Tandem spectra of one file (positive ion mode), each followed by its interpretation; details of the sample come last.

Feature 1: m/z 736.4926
184.0734(97) C5H15NO4P+
313.2653(13)
313.2803(15)
538.5172(13)
551.5012(460) C35H67O4+
556.5279(34)
563.5001(14)
572.5286(26)
573.5441(22)
574.5270(92)
595.4723(808) C39H63O4+
678.5082(12)
734.1182(18)
736.4981(999) C41H71NO8P+ (precursor)
Result: Precursor ion composition C41H71NO8P+; no structure assigned. It comes off at 5.6 min.

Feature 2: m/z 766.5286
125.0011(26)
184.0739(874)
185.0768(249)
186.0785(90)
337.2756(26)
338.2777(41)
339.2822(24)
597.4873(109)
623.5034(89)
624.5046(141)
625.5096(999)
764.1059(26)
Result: Unknown. It comes off at 6.0 min.

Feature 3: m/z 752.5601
184.0731(188) C5H15NO4P+
309.2812(5)
313.2739(6)
325.2725(10) C20H37O3+
385.2655(6)
568.5095(8) C38H66NO2+
569.5305(6)
597.4858(61)
609.5211(82)
611.5051(121)
693.5002(12)
731.5096(6)
735.5303(30) C43H76O7P+ (loss of NH3)
752.5536(999) C43H79NO7P+ (precursor)
Result: Level 4: C43H79NO7P+. It comes off at 6.0 min.

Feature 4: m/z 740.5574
184.0735(167) C5H15NO4P+
263.2371(11)
599.5020(999) C39H67O4+
Result: Composition C42H79NO7P+; not identified further. Estimated probability 0.91. It comes off at 6.0 min.

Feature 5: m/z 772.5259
184.0744(19) C5H15NO4P+
185.0789(9)
290.2837(8)
354.2801(7)
384.0525(6)
385.2746(340) C25H37O3+
388.2613(163)
462.3046(9)
508.2784(20)
631.5074(109)
754.5060(16)
770.0827(6)
772.5277(999) C45H75NO7P+ (precursor)
Result: Composition C45H75NO7P+; not identified further. Class: Glycerophospholipids. Estimated probability 1.00. It comes off at 6.1 min.

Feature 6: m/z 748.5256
184.0733(97) C5H15NO4P+
185.0766(13)
203.1811(14)
359.2564(32) C23H35O3+
361.2744(239) C23H37O3+
364.2594(17) C18H39NO4P+
385.2740(49)
388.2626(170)
390.2767(20) C20H41NO4P+
462.2971(11) C23H45NO6P+
484.2827(25) C25H43NO6P+
607.5052(187)
720.5461(12)
748.5259(999) C43H75NO7P+ (precursor)
Result: Composition C43H75NO7P+; not identified further. Class: Glycerophospholipids. Estimated probability 1.00. It comes off at 6.3 min.

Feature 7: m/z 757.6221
124.9995(34)
184.0731(999) C5H15NO4P+
185.0753(141)
186.0770(50)
187.0763(23)
313.2763(34)
552.5027(32)
576.4982(24)
599.5036(243)
616.5043(42) C35H71NO5P+
740.5056(103)
740.5331(218)
755.1538(33)
Result: [M+H]+ of SM 38:2;O2, C43H85N2O6P (rule-based lipid annotation). It comes off at 6.3 min.

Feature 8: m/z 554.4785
257.2111(105) C15H29O3+
264.2698(180) C18H34N+
283.2282(91) C17H31O3+
285.2395(289)
309.2421(206) C19H33O3+
311.2597(156) C19H35O3+
313.2743(53) C19H37O3+
337.2756(195) C21H37O3+
339.2920(89) C21H39O3+
518.4996(125)
519.4421(999) C33H59O4+ (loss of H2O + NH3)
536.5065(331)
537.4424(50)
554.4775(446) C33H64NO5+ (precursor)
Result: Tentative composition C33H64NO5+. It comes off at 6.4 min.

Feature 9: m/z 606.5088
123.1176(32)
147.1159(34)
235.2087(38)
261.2287(39)
287.2387(46) C20H31O+
309.2420(329) C19H33O3+
311.2577(264) C19H35O3+
313.2766(41)
335.2611(202)
337.2741(597) C21H37O3+
497.4364(45) C34H57O2+
571.4709(932) C37H63O4+ (loss of H2O + NH3)
589.4816(579) C37H65O5+ (loss of NH3)
606.5071(999) C37H68NO5+ (precursor)
Result: Lipid: DG 34:4 (C37H64O5, [M+NH4]+). It comes off at 6.8 min.

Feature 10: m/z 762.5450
86.0981(25)
125.0001(64) C2H6O4P+
184.0729(999) C5H15NO4P+
185.0756(513)
186.0772(267)
378.2760(130) C19H41NO4P+
385.2733(268)
508.2819(17)
621.5208(76)
760.1589(105)
Result: Tentative composition C44H77NO7P+. Class: Glycerophospholipids. Estimated probability 0.78. It comes off at 6.8 min.

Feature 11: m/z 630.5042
131.0858(21)
161.1338(20)
173.1319(25)
185.1346(25)
211.2036(36)
229.2190(19)
283.2415(24)
285.2427(999) C17H33O3+
293.2275(59) C22H29+
311.2367(100) C22H31O+
385.2732(169) C25H37O3+
595.4752(381) C39H63O4+ (loss of H2O + NH3)
613.4788(288)
630.5093(943) C39H68NO5+ (precursor)
Result: Level 3: DG 14:0_22:6 | C39H64O5 | [M+NH4]+. Double-bond positions are not determined. It comes off at 6.8 min.

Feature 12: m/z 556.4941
121.1034(15)
135.1170(12)
211.2076(12)
257.2102(26)
283.2263(104) C17H31O3+
285.2434(260) C17H33O3+
311.2588(187) C19H35O3+
313.2737(178) C19H37O3+
339.2924(28)
371.2292(45)
521.4557(999) C33H61O4+ (loss of H2O + NH3)
539.4225(15)
539.4695(57) C33H63O5+ (loss of NH3)
556.4963(210) C33H66NO5+ (precursor)
Result: DG 30:1, C33H62O5, [M+NH4]+; diacylglycerol by its class-specific fragments. Sum composition; the individual chains are not resolved. It comes off at 6.9 min.

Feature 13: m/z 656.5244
121.1012(20)
281.0158(22)
293.2267(42) C22H29+
309.0460(36)
311.2588(903) C19H35O3+
335.2620(32)
337.2749(69) C21H37O3+
385.2716(168) C25H37O3+
591.3795(31)
621.4875(185) C41H65O4+ (loss of H2O + NH3)
639.4250(24)
639.4968(180) C41H67O5+ (loss of NH3)
639.5330(21)
656.5248(999) C41H70NO5+ (precursor)
Result: Head-group and chain ions give diacylglycerol: DG 16:1_22:6, C41H66O5, [M+NH4]+. It comes off at 6.9 min.

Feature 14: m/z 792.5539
184.0732(121) C5H15NO4P+
341.3054(23)
354.2794(14)
385.2738(12)
649.4588(15)
651.5325(999)
790.0300(18)
792.5612(586) C45H79NO8P+ (precursor)
Result: Level 4: C45H79NO8P+. It comes off at 6.9 min.

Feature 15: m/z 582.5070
235.2051(14)
283.2303(13)
285.2430(93) C17H33O3+
309.2420(146) C19H33O3+
311.2574(105) C19H35O3+
313.2730(328) C19H37O3+
337.2726(76) C21H37O3+
339.2900(49) C21H39O3+
547.4722(999) C35H63O4+ (loss of H2O + NH3)
564.5317(15)
565.4835(36)
582.5084(323) C35H68NO5+ (precursor)
Result: diacylglycerol; DG 32:2; C35H64O5; [M+NH4]+. Only the total of carbons and double bonds is known. It comes off at 7.0 min.

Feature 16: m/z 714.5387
163.1491(14)
280.3019(21) C19H38N+
313.2730(47) C19H37O3+
337.2749(450) C21H37O3+
339.2878(35) C21H39O3+
378.2787(219)
378.3150(21)
392.2882(25)
460.2781(50)
573.4944(15)
573.5292(150)
599.5115(73)
696.5373(42) C40H75NO6P+ (loss of H2O)
714.5386(999) C40H77NO7P+ (precursor)
Result: Composition C40H77NO7P+; not identified further. Class: Glycerophospholipids. Estimated probability 0.99. It comes off at 7.1 min.

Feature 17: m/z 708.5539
184.0734(25)
201.1635(26) C15H21+
209.1339(35) C16H17+
237.1598(21)
269.2376(31)
293.2283(28) C22H29+
311.2336(41)
363.2874(372) C23H39O3+
365.3161(25)
385.2757(127) C25H37O3+
599.5051(27) C39H67O4+
673.5174(307) C45H69O4+ (loss of H2O + NH3)
691.5259(233) C45H71O5+ (loss of NH3)
708.5540(999) C45H74NO5+ (precursor)
Result: DG 20:3_22:6, C45H70O5, [M+NH4]+; diacylglycerol by its class-specific fragments. It comes off at 7.3 min.

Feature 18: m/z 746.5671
184.0735(149) C5H15NO4P+
605.5494(999) C39H73O4+
Result: Composition C41H81NO8P+; not identified further. Class: Glycerophospholipids. Estimated probability 1.00. It comes off at 7.4 min.

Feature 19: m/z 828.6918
184.0729(81)
630.6097(97)
645.4790(99)
645.5002(40)
645.5911(67)
648.6254(535) C42H82NO3+
666.6382(999) C42H84NO4+
768.5166(107)
769.4782(223)
769.5932(171)
770.6060(70)
793.6254(58)
810.6671(123)
810.6939(79)
Result: [M+H]+ of HexCer 42:1;O3, C48H93NO9. Estimated probability 0.90. It comes off at 7.7 min.

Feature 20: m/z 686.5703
287.2370(21) C20H31O+
295.2378(21)
313.2422(18)
313.2690(160)
339.2883(213) C21H39O3+
341.3065(41) C21H41O3+
361.2769(32)
365.3054(107) C23H41O3+
387.2895(91) C25H39O3+
413.3076(73) C27H41O3+
577.4891(18)
651.5329(284) C43H71O4+ (loss of H2O + NH3)
669.5448(450) C43H73O5+ (loss of NH3)
686.5682(999) C43H76NO5+ (precursor)
Result: Level 3: DG 40:6 | C43H72O5 | [M+NH4]+. Only the total of carbons and double bonds is known. It comes off at 7.7 min.

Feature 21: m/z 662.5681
262.2530(33) C18H32N+
263.2346(38)
289.2551(95)
313.2716(33)
337.2745(188) C21H37O3+
339.2913(385) C21H39O3+
363.2907(398) C23H39O3+
365.3068(251) C23H41O3+
389.3008(34)
553.5036(60)
627.5331(727) C41H71O4+ (loss of H2O + NH3)
644.5988(114)
645.5416(661) C41H73O5+ (loss of NH3)
662.5701(999) C41H76NO5+ (precursor)
Result: DG 38:4, C41H72O5, [M+NH4]+; diacylglycerol by its class-specific fragments. Sum composition; the individual chains are not resolved. It comes off at 7.8 min.

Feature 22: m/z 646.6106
250.2525(27)
262.2528(392) C18H32N+
264.2698(56) C18H34N+
280.2639(52) C18H34NO+
311.2389(13)
312.2406(23)
313.2467(28)
386.2761(17)
387.2882(35)
610.5887(116) C42H76NO+ (loss of 2 H2O)
611.5341(47)
628.6003(999) C42H78NO2+ (loss of H2O)
629.5437(128)
646.6014(374)
Result: Composition C42H80NO3+; not identified further. Class: Sphingolipids. Estimated probability 0.99. It comes off at 8.0 min.

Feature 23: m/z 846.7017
184.0730(59)
264.2684(11) C18H34N+
282.2800(41) C18H36NO+
300.2897(15) C18H38NO2+
630.6127(16)
648.6244(69)
661.6048(19)
666.6354(482) C46H82O2+•
684.6475(999) C42H86NO5+
787.5633(10)
788.6220(292)
828.6670(15)
846.6967(546) C48H96NO10+ (precursor)
Result: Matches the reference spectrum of HexCer 42:0;O4: C48H95NO10, ion [M+H]+. Sum composition; the individual chains are not resolved. Class: hexosylceramide. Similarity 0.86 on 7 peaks. It comes off at 8.0 min.

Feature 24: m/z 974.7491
252.2688(13)
264.2686(167) C18H34N+
282.2793(21)
602.6224(20)
614.6227(146) C42H80NO+
616.6367(16)
632.6326(796) C42H82NO2+
650.6432(130) C42H84NO3+
794.6844(333) C48H92NO7+
812.6931(116) C48H94NO8+
956.7366(999) C54H102NO12+ (loss of H2O)
974.7468(717) C54H104NO13+ (precursor)
Result: C54H104NO13+; most likely C54H103NO13 as [M+H]+. No structure assigned. Class: Sphingolipids. Estimated probability 1.00. It comes off at 8.1 min.

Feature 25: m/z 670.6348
59.0635(12)
264.2667(30)
282.2802(73) C18H36NO+
300.2955(12)
385.2737(91)
616.6159(12)
634.6133(85) C41H80NO3+ (loss of 2 H2O)
652.6236(468) C41H82NO4+ (loss of H2O)
670.6282(999) C41H84NO5+ (precursor)
Result: C41H84NO5+; most likely C41H83NO5 as [M+H]+. No structure assigned. Class: Sphingolipids. Estimated probability 0.98. It comes off at 8.2 min.

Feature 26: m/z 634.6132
250.2518(74) C17H32N+
262.2515(404) C18H32N+
264.2663(25)
280.2633(50) C18H34NO+
354.3700(18)
586.5889(31)
598.5917(95) C41H76NO+ (loss of 2 H2O)
616.6002(999) C41H78NO2+ (loss of H2O)
634.6139(250) C41H80NO3+ (precursor)
Result: Composition C41H80NO3+; not identified further. Estimated probability 1.00. It comes off at 8.3 min.

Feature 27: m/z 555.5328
57.0339(11)
57.0749(14)
71.0882(21)
75.0509(13)
83.0882(14)
85.1087(36)
95.0885(22)
257.2550(36)
285.2366(19)
299.2969(13)
312.2884(27)
313.2744(902) C19H37O3+
537.5261(999) C35H69O3+ (loss of H2O)
555.5367(339) C35H71O4+ (precursor)
Result: Composition C35H71O4+; not identified further. Class: Glycerolipids. Estimated probability 1.00. It comes off at 8.3 min.

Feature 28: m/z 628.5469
83.0882(24)
133.0822(15)
211.2062(42) C14H27O+
313.2719(46) C19H37O3+
355.2834(500) C21H39O4+
383.3185(300) C23H43O4+
383.3496(38)
411.3512(334)
439.3818(162)
467.4167(160)
523.4729(260) C33H63O4+
551.4951(144)
593.5567(94)
628.5547(999) C37H74NO6+ (precursor)
Result: Composition C37H74NO6+; not identified further. Class: Glycerolipids. Estimated probability 1.00. It comes off at 8.3 min.

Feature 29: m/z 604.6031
236.2368(11)
252.2696(46) C17H34N+
264.2695(502) C18H34N+
282.2811(71) C18H36NO+
340.3598(16)
574.5922(26) C39H76NO+ (loss of CH2O)
586.5920(101) C40H76NO+ (loss of H2O)
602.6776(5)
604.6022(999) C40H78NO2+ (precursor)
Result: Composition C40H78NO2+; not identified further. Class: Sphingolipids. Estimated probability 1.00. It comes off at 8.5 min.

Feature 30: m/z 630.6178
250.2540(15) C17H32N+
252.2680(27) C17H34N+
262.2534(166) C18H32N+
264.2691(325) C18H34N+
280.2634(23) C18H34NO+
282.2785(51) C18H36NO+
368.3893(5)
600.6064(28) C41H78NO+ (loss of CH2O)
612.6052(113) C42H78NO+ (loss of H2O)
628.5979(9)
630.6177(999) C42H80NO2+ (precursor)
Result: ceramide; Cer 42:2;O2; C42H81NO3; [M+H-H2O]+. Sum composition; the individual chains are not resolved. It comes off at 8.5 min.

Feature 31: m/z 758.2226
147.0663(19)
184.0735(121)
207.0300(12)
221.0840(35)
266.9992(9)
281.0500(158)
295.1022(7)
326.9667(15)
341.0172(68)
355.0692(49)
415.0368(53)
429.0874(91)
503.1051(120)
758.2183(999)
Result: No confident match or formula. It comes off at 8.6 min.

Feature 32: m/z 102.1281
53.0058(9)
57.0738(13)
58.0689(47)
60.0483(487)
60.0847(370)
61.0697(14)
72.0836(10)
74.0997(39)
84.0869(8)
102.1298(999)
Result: Unassigned. It comes off at 8.7 min.

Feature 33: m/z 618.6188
228.2711(28)
238.2511(24)
250.2547(142) C17H32N+
252.2655(40)
264.2703(321) C18H34N+
264.2937(13)
268.2586(18)
282.2745(38)
282.2879(16)
354.3755(27) C23H48NO+
588.5893(20)
600.6049(142) C41H78NO+ (loss of H2O)
601.4156(13)
618.6154(999) C41H80NO2+ (precursor)
Result: Lipid: Cer 41:1;O2 (C41H81NO3, [M+H-H2O]+). Only the total of carbons and double bonds is known. It comes off at 8.7 min.

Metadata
Run type: pooled QC
Study: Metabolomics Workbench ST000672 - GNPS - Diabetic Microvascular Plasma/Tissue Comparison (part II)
Keywords: Metabolomics Workbench, ST000672, MS analysis
